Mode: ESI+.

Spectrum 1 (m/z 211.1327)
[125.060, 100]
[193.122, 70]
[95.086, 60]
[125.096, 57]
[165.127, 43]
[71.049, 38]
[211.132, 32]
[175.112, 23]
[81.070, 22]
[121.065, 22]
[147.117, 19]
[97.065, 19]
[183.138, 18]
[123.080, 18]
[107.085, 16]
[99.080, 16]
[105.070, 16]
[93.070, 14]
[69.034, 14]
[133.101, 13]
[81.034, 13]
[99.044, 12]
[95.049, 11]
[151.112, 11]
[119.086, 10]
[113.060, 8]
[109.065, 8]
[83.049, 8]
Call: The ion is C12H19O3+. RT 159 s.
Structure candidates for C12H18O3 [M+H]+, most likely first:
- Pestatheranone A, CCCC(=O)CCCC1=C(C)C(=O)OC1 (0.16)
- not listed (0.84)
Annotated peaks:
- 211.132: C12H19O3+ precursor
- 193.122: C12H17O2+
- 183.138: C11H19O2+
- 175.112: C12H15O+
- 165.127: C11H17O+
- 151.112: C10H15O+
- 147.117: C11H15+
- 133.101: C10H13+
- 125.096: C8H13O+
- 125.060: C7H9O2+
- 123.080: C8H11O+
- 121.065: C8H9O+
- 119.086: C9H11+
- 113.060: C6H9O2+
- 109.065: C7H9O+
- 107.085: C8H11+
- 105.070: C8H9+
- 99.080: C6H11O+
- 99.044: C5H7O2+
- 97.065: C6H9O+
- 95.086: C7H11+
- 95.049: C6H7O+
- 93.070: C7H9+
- 83.049: C5H7O+
- 81.070: C6H9+
- 81.034: C5H5O+
- 71.049: C4H7O+
- 69.034: C4H5O+

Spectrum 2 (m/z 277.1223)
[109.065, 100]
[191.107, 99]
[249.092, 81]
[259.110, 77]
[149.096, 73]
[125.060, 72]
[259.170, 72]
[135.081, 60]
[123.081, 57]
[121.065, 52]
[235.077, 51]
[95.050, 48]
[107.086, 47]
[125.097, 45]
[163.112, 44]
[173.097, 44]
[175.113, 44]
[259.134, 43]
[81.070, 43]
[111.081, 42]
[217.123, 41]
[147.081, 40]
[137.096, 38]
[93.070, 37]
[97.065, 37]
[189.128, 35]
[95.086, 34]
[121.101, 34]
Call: Tentative composition C19H17O2+. RT 161 s.
Annotated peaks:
- 249.092: C17H13O2+
- 173.097: C12H13O+
- 147.081: C10H11O+
- 135.081: C9H11O+
- 125.060: C7H9O2+
- 123.081: C8H11O+
- 121.065: C8H9O+
- 111.081: C7H11O+
- 109.065: C7H9O+
- 107.086: C8H11+
- 97.065: C6H9O+
- 95.086: C7H11+
- 95.050: C6H7O+
- 93.070: C7H9+
- 81.070: C6H9+

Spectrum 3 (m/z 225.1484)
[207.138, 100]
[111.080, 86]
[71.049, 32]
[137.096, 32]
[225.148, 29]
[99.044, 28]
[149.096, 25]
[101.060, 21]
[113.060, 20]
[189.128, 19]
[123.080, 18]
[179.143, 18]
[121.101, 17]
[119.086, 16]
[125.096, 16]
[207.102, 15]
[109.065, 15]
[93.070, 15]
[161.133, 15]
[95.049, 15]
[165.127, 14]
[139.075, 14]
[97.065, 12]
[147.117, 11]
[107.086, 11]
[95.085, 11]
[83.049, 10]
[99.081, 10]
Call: Likely formula C13H20O3 ([M+H]+, ion C13H21O3+). RT 162 s.
Annotated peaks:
- 225.148: C13H21O3+ precursor
- 207.138: C13H19O2+
- 189.128: C13H17O+
- 179.143: C12H19O+
- 165.127: C11H17O+
- 161.133: C12H17+
- 149.096: C10H13O+
- 147.117: C11H15+
- 139.075: C8H11O2+
- 137.096: C9H13O+
- 125.096: C8H13O+
- 123.080: C8H11O+
- 121.101: C9H13+
- 119.086: C9H11+
- 113.060: C6H9O2+
- 111.080: C7H11O+
- 109.065: C7H9O+
- 107.086: C8H11+
- 101.060: C5H9O2+
- 99.081: C6H11O+
- 99.044: C5H7O2+
- 97.065: C6H9O+
- 95.085: C7H11+
- 95.049: C6H7O+
- 93.070: C7H9+
- 83.049: C5H7O+
- 71.049: C4H7O+

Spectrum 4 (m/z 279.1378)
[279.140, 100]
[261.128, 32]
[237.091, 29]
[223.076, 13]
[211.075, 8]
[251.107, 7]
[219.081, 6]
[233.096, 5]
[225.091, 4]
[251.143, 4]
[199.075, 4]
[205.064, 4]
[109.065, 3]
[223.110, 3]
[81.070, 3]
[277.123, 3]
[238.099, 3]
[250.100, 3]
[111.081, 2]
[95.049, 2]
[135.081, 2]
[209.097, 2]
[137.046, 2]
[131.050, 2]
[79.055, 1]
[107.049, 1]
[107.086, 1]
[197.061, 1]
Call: The ion is C19H19O2+. RT 162 s.
Annotated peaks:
- 279.140: C19H19O2+ precursor
- 261.128: C19H17O+
- 251.143: C18H19O+
- 251.107: C17H15O2+
- 237.091: C16H13O2+
- 233.096: C17H13O+
- 225.091: C15H13O2+
- 223.076: C15H11O2+
- 219.081: C16H11O+
- 211.075: C14H11O2+
- 209.097: C15H13O+
- 205.064: C15H9O+
- 199.075: C13H11O2+
- 197.061: C13H9O2+
- 135.081: C9H11O+
- 131.050: C9H7O+
- 111.081: C7H11O+
- 109.065: C7H9O+
- 107.086: C8H11+
- 107.049: C7H7O+
- 95.049: C6H7O+
- 81.070: C6H9+
- 79.055: C6H7+

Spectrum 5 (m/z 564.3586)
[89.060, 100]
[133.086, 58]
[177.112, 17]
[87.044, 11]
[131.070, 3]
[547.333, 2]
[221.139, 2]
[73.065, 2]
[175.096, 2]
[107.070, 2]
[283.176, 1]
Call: Neutral formula C24H50O13 ([M+NH4]+); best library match dodecaethylene glycol, SMILES OCCOCCOCCOCCOCCOCCOCCOCCOCCOCCOCCOCCO. Belongs to Organic oxygen compounds > Organooxygen compounds. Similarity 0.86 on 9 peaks. RT 163 s.
Annotated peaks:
- 547.333: C24H51O13+
- 221.139: C10H21O5+
- 177.112: C8H17O4+
- 175.096: C8H15O4+
- 133.086: C6H13O3+
- 131.070: C6H11O3+
- 89.060: C4H9O2+
- 87.044: C4H7O2+
- 73.065: C4H9O+

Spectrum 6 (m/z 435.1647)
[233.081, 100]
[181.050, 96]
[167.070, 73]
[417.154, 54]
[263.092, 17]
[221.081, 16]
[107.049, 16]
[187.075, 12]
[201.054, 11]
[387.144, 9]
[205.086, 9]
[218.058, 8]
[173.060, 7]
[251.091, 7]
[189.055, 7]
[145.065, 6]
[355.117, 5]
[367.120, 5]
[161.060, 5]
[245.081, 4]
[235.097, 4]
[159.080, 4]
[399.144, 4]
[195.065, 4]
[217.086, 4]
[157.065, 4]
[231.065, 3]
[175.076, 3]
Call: Likely formula C22H26O9 ([M+H]+, ion C22H27O9+). Class: Furanoid lignans. RT 164 s.
Structure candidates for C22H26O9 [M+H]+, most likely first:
- Ciwujiatone, COc1cc(C(=O)C2COC(c3cc(OC)c(O)c(OC)c3)C2CO)cc(OC)c1O (0.45)
- COc1cc(C2OCC3C2COC3(O)c2cc(OC)c(O)c(OC)c2)cc(OC)c1O (in silico) (0.03)
- not listed (0.52)
Annotated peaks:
- 417.154: C22H25O8+
- 399.144: C22H23O7+
- 387.144: C21H23O7+
- 355.117: C20H19O6+
- 263.092: C14H15O5+
- 251.091: C13H15O5+
- 245.081: C14H13O4+
- 235.097: C13H15O4+
- 233.081: C13H13O4+
- 221.081: C12H13O4+
- 205.086: C12H13O3+
- 201.054: C12H9O3+
- 189.055: C11H9O3+
- 187.075: C12H11O2+
- 181.050: C9H9O4+
- 173.060: C11H9O2+
- 167.070: C9H11O3+
- 161.060: C10H9O2+
- 159.080: C11H11O+
- 145.065: C10H9O+
- 107.049: C7H7O+

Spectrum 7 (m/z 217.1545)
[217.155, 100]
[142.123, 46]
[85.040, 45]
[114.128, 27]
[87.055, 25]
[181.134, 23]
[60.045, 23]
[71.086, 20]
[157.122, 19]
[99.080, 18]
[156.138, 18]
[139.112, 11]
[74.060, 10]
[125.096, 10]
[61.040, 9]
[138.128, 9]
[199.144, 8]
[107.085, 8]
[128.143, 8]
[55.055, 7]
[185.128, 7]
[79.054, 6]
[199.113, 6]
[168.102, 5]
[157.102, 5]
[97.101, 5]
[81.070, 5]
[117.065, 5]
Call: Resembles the [M+NH4]+ spectrum of prima-1 (O=C1C2CCN(CC2)C1(CO)CO, m/z 203.1390); the precursor differs by +CH2. Likely C10H17NO3, observed as [M+NH4]+. The scaffold is a hypothesis. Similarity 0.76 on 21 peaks. RT 166 s.
Annotated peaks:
- 217.155: C10H21N2O3+ precursor
- 199.144: C10H19N2O2+
- 185.128: C9H17N2O2+
- 168.102: C9H14NO2+
- 157.122: C9H17O2+
- 156.138: C9H18NO+
- 142.123: C8H16NO+
- 139.112: C9H15O+
- 138.128: C9H16N+
- 128.143: C8H18N+
- 125.096: C8H13O+
- 114.128: C7H16N+
- 107.085: C8H11+
- 99.080: C6H11O+
- 97.101: C7H13+
- 87.055: C3H7N2O+
- 85.040: C3H5N2O+
- 81.070: C6H9+
- 79.054: C6H7+
- 74.060: C3H8NO+
- 71.086: C5H11+
- 60.045: C2H6NO+
- 55.055: C4H7+

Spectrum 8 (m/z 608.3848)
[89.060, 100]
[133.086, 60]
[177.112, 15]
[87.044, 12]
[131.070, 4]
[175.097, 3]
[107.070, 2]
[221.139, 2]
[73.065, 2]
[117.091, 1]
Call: Level 3: C26H54O14 | [M+NH4]+ | HO-PEG13-OH or isomer | OCCOCCOCCOCCOCCOCCOCCOCCOCCOCCOCCOCCOCCO. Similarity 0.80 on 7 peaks. RT 167 s.
Annotated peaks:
- 221.139: C10H21O5+
- 177.112: C8H17O4+
- 133.086: C6H13O3+
- 117.091: C6H13O2+
- 89.060: C4H9O2+
- 87.044: C4H7O2+
- 73.065: C4H9O+

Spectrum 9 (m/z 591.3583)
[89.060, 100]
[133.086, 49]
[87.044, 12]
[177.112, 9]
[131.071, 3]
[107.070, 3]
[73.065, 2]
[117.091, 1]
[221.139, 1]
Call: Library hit: HO-PEG13-OH; C26H54O14; [M+H]+; OCCOCCOCCOCCOCCOCCOCCOCCOCCOCCOCCOCCOCCO. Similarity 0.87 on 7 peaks. RT 167 s.
Annotated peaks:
- 221.139: C10H21O5+
- 177.112: C8H17O4+
- 133.086: C6H13O3+
- 131.071: C6H11O3+
- 117.091: C6H13O2+
- 89.060: C4H9O2+
- 87.044: C4H7O2+

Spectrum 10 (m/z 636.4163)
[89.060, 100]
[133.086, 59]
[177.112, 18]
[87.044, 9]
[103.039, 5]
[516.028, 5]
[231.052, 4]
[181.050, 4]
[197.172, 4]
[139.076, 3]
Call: Likely formula C28H58O14 ([M+NH4]+, ion C28H62NO14+). Class: Organooxygen compounds. RT 167 s.
Structure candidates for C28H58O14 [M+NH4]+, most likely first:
- CCOCCOCCOCCOCCOCCOCCOCCOCCOCCOCCOCCOCCOCCO (0.19)
- OCCOCCOCCOCCOCCOCCOCCCCOCCOCCOCCOCCOCCOCCO (in silico) (0.13)
- not listed (0.68)
Annotated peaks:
- 181.050: C9H9O4+
- 177.112: C8H17O4+
- 133.086: C6H13O3+
- 103.039: C4H7O3+
- 89.060: C4H9O2+
- 87.044: C4H7O2+

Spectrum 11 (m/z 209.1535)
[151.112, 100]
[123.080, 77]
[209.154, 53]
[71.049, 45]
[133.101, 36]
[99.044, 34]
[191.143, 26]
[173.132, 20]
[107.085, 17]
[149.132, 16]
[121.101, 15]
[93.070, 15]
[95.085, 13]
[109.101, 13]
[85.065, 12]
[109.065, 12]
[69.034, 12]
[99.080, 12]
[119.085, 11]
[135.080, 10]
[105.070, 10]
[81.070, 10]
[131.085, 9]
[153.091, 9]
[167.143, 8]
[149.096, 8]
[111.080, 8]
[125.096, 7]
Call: Likely formula C13H20O2 ([M+H]+, ion C13H21O2+). RT 168 s.
Structure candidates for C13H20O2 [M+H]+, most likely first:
- CC(=O)C=CC12OC1(C)CCCC2(C)C (0.16)
- 3,5,5-trimethyl-4-(3-oxobutyl)cyclohex-2-en-1-one, CC(=O)CCC1C(C)=CC(=O)CC1(C)C (0.09)
- not listed (0.75)
Annotated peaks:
- 209.154: C13H21O2+ precursor
- 191.143: C13H19O+
- 173.132: C13H17+
- 167.143: C11H19O+
- 153.091: C9H13O2+
- 151.112: C10H15O+
- 149.132: C11H17+
- 149.096: C10H13O+
- 135.080: C9H11O+
- 133.101: C10H13+
- 131.085: C10H11+
- 125.096: C8H13O+
- 123.080: C8H11O+
- 121.101: C9H13+
- 119.085: C9H11+
- 111.080: C7H11O+
- 109.101: C8H13+
- 109.065: C7H9O+
- 107.085: C8H11+
- 105.070: C8H9+
- 99.080: C6H11O+
- 99.044: C5H7O2+
- 95.085: C7H11+
- 93.070: C7H9+
- 85.065: C5H9O+
- 81.070: C6H9+
- 71.049: C4H7O+
- 69.034: C4H5O+

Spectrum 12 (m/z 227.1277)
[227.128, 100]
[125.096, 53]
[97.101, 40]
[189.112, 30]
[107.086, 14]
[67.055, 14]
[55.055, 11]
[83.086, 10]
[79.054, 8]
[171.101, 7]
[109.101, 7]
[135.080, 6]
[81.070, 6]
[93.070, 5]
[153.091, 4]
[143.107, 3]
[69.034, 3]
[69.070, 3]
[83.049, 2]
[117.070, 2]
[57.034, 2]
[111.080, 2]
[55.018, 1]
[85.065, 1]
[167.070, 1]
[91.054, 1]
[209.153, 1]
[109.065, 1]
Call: The ion is C12H19O4+. May be an in-source fragment. RT 170 s.
Annotated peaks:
- 227.128: C12H19O4+ precursor
- 189.112: C9H17O4+
- 171.101: C9H15O3+
- 153.091: C9H13O2+
- 143.107: C8H15O2+
- 135.080: C9H11O+
- 125.096: C8H13O+
- 117.070: C9H9+
- 109.101: C8H13+
- 107.086: C8H11+
- 97.101: C7H13+
- 93.070: C7H9+
- 83.086: C6H11+
- 83.049: C5H7O+
- 81.070: C6H9+
- 79.054: C6H7+
- 69.070: C5H9+
- 69.034: C4H5O+
- 67.055: C5H7+
- 55.055: C4H7+

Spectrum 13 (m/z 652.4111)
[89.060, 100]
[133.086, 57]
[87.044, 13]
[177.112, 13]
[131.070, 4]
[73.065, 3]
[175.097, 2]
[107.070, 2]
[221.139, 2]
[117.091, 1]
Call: [M+NH4]+ of C28H58O15. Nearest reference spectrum HO-PEG14-OH, OCCOCCOCCOCCOCCOCCOCCOCCOCCOCCOCCOCCOCCOCCO; the fit is partial, so an isomer is as likely. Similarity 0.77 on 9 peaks. RT 171 s.
Annotated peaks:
- 221.139: C10H21O5+
- 177.112: C8H17O4+
- 175.097: C8H15O4+
- 133.086: C6H13O3+
- 131.070: C6H11O3+
- 117.091: C6H13O2+
- 89.060: C4H9O2+
- 87.044: C4H7O2+
- 73.065: C4H9O+

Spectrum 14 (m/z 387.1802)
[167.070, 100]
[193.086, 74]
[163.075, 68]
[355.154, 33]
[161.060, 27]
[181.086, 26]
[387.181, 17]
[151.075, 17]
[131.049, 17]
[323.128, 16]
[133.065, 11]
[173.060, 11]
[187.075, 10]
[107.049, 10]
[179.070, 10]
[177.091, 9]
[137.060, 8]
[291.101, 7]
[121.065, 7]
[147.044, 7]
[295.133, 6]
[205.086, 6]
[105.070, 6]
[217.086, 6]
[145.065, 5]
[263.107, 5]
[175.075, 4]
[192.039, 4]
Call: The ion is C22H27O6+. RT 172 s.
Structure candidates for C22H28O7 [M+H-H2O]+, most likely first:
- COCC=Cc1ccc(OC(CO)Cc2cc(OC)c(O)c(OC)c2)c(OC)c1 (in silico) (0.12)
- COCC=Cc1ccc(OC(COC)C(O)c2ccc(O)c(OC)c2)c(OC)c1 (0.08)
- not listed (0.80)
Annotated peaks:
- 387.181: C22H27O6+ precursor
- 355.154: C21H23O5+
- 323.128: C20H19O4+
- 295.133: C19H19O3+
- 291.101: C19H15O3+
- 217.086: C13H13O3+
- 205.086: C12H13O3+
- 193.086: C11H13O3+
- 187.075: C12H11O2+
- 181.086: C10H13O3+
- 179.070: C10H11O3+
- 177.091: C11H13O2+
- 175.075: C11H11O2+
- 173.060: C11H9O2+
- 167.070: C9H11O3+
- 163.075: C10H11O2+
- 161.060: C10H9O2+
- 151.075: C9H11O2+
- 147.044: C9H7O2+
- 145.065: C10H9O+
- 137.060: C8H9O2+
- 133.065: C9H9O+
- 131.049: C9H7O+
- 121.065: C8H9O+
- 107.049: C7H7O+
- 105.070: C8H9+

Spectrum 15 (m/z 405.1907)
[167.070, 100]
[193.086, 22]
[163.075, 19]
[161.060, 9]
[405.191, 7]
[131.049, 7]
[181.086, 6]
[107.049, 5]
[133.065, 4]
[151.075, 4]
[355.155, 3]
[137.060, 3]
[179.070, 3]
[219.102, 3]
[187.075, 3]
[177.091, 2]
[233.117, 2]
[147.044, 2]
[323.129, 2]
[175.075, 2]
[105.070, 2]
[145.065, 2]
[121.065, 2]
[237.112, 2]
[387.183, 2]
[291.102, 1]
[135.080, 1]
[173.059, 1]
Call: The ion is C22H29O7+. RT 174 s.
Annotated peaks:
- 405.191: C22H29O7+ precursor
- 193.086: C11H13O3+
- 181.086: C10H13O3+
- 167.070: C9H11O3+
- 163.075: C10H11O2+
- 161.060: C10H9O2+
- 133.065: C9H9O+
- 131.049: C9H7O+
- 107.049: C7H7O+

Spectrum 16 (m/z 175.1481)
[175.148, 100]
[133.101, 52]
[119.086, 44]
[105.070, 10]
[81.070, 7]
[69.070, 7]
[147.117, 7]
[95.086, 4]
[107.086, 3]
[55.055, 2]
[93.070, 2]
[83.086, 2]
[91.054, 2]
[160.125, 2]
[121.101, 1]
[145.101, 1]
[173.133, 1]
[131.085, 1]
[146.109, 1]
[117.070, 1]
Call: The ion is C13H19+. RT 176 s.
Annotated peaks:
- 175.148: C13H19+ precursor
- 147.117: C11H15+
- 133.101: C10H13+
- 119.086: C9H11+
- 107.086: C8H11+
- 105.070: C8H9+
- 95.086: C7H11+
- 81.070: C6H9+
- 69.070: C5H9+

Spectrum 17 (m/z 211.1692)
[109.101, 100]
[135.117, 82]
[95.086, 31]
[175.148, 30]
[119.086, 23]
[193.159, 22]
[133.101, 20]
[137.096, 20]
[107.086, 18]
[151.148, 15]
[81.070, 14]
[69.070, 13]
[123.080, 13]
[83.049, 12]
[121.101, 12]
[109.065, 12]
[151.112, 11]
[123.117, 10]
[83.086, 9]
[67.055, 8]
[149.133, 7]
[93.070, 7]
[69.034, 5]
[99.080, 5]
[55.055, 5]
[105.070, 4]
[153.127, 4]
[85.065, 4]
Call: Likely formula C13H22O2 ([M+H]+, ion C13H23O2+). RT 177 s.
Annotated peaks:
- 193.159: C13H21O+
- 175.148: C13H19+
- 153.127: C10H17O+
- 151.148: C11H19+
- 151.112: C10H15O+
- 149.133: C11H17+
- 137.096: C9H13O+
- 135.117: C10H15+
- 133.101: C10H13+
- 123.117: C9H15+
- 123.080: C8H11O+
- 121.101: C9H13+
- 109.101: C8H13+
- 109.065: C7H9O+
- 107.086: C8H11+
- 105.070: C8H9+
- 99.080: C6H11O+
- 95.086: C7H11+
- 93.070: C7H9+
- 85.065: C5H9O+
- 83.086: C6H11+
- 83.049: C5H7O+
- 81.070: C6H9+
- 69.070: C5H9+
- 69.034: C4H5O+
- 67.055: C5H7+
- 55.055: C4H7+

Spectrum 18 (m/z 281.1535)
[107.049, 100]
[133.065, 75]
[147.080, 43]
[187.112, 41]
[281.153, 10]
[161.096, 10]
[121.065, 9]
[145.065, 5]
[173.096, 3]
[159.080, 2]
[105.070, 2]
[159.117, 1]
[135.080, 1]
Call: The ion is C19H21O2+. RT 178 s.
Annotated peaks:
- 281.153: C19H21O2+ precursor
- 187.112: C13H15O+
- 161.096: C11H13O+
- 147.080: C10H11O+
- 145.065: C10H9O+
- 133.065: C9H9O+
- 121.065: C8H9O+
- 107.049: C7H7O+

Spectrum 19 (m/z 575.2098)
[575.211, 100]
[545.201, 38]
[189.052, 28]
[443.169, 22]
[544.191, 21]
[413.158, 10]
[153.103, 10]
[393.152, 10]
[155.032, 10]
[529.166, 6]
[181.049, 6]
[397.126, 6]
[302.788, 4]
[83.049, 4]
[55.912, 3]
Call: Likely formula C27H36O12 ([M+Na]+, ion C27H36NaO12+). RT 179 s.
Structure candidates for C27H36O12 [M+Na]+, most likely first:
- Lyoniside, COc1cc(C2c3c(cc(OC)c(O)c3OC)CC(CO)C2COC2OCC(O)C(O)C2O)cc(OC)c1O (0.17)
- Prupaside, COc1cc(CC2COC(c3cc(OC)c(O)c(OC)c3)C2COC2OCC(O)C(O)C2O)cc(OC)c1O (0.05)
- COc1cc(C2c3c(cc(OC)c(OC4OCC(O)C(O)C4O)c3OC)CC(CO)C2CO)cc(OC)c1O (0.04)
- not listed (0.74)
Annotated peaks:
- 575.211: C27H36NaO12+ precursor
- 545.201: C26H34NaO11+
- 544.191: C26H33NaO11+•
- 443.169: C22H28NaO8+
- 397.126: C20H22NaO7+
- 393.152: C18H26NaO8+
- 189.052: C9H10NaO3+
- 181.049: C9H9O4+
- 155.032: C5H8NaO4+
- 83.049: C5H7O+

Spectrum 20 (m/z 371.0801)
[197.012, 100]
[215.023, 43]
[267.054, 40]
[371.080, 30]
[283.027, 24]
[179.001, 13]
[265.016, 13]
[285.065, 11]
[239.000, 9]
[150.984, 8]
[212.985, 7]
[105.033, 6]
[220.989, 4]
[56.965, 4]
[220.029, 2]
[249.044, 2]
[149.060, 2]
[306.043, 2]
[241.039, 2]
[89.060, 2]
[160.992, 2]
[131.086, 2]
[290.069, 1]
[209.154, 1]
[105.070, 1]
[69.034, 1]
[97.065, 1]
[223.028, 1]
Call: Unknown. RT 184 s.

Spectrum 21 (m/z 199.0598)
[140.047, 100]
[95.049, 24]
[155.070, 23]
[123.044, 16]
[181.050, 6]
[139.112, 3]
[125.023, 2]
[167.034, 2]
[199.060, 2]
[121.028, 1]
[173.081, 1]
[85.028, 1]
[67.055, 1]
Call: Level 2: Syringic acid | C9H10O5 | [M+H]+ | COc1cc(C(=O)O)cc(OC)c1O. Belongs to Benzene and substituted derivatives. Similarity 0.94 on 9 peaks. RT 185 s.
Annotated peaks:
- 199.060: C9H11O5+ precursor
- 181.050: C9H9O4+
- 167.034: C8H7O4+
- 155.070: C8H11O3+
- 140.047: C7H8O3+•
- 125.023: C6H5O3+
- 123.044: C7H7O2+
- 121.028: C7H5O2+
- 95.049: C6H7O+
- 67.055: C5H7+

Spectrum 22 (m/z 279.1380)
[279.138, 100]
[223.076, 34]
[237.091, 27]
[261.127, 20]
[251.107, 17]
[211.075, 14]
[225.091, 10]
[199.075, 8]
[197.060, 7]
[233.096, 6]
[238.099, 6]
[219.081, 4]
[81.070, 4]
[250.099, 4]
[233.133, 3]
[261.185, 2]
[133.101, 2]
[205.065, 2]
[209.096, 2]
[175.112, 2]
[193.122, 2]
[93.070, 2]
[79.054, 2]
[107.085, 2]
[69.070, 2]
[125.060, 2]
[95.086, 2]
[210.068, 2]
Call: The ion is C19H19O2+. RT 186 s.
Annotated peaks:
- 279.138: C19H19O2+ precursor
- 261.127: C19H17O+
- 251.107: C17H15O2+
- 250.099: C17H14O2+•
- 238.099: C16H14O2+•
- 237.091: C16H13O2+
- 233.133: C18H17+
- 233.096: C17H13O+
- 225.091: C15H13O2+
- 223.076: C15H11O2+
- 219.081: C16H11O+
- 211.075: C14H11O2+
- 209.096: C15H13O+
- 205.065: C15H9O+
- 199.075: C13H11O2+
- 197.060: C13H9O2+
- 175.112: C12H15O+
- 133.101: C10H13+
- 125.060: C7H9O2+
- 107.085: C8H11+
- 95.086: C7H11+
- 93.070: C7H9+
- 81.070: C6H9+
- 79.054: C6H7+
- 69.070: C5H9+

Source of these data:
Species: Homo sapiens
Acquired on: Q Exactive
Run details: treatment: bacteriophage therapy with antibiotics; method: C18 reverse phase, positive ESI, Q Exactive; material: skin swab; clinical group: Staphylococcus aureus device infection; time: day 6; extract: ethanol-water (1:1)
Data set: Bacteriophage
Tags: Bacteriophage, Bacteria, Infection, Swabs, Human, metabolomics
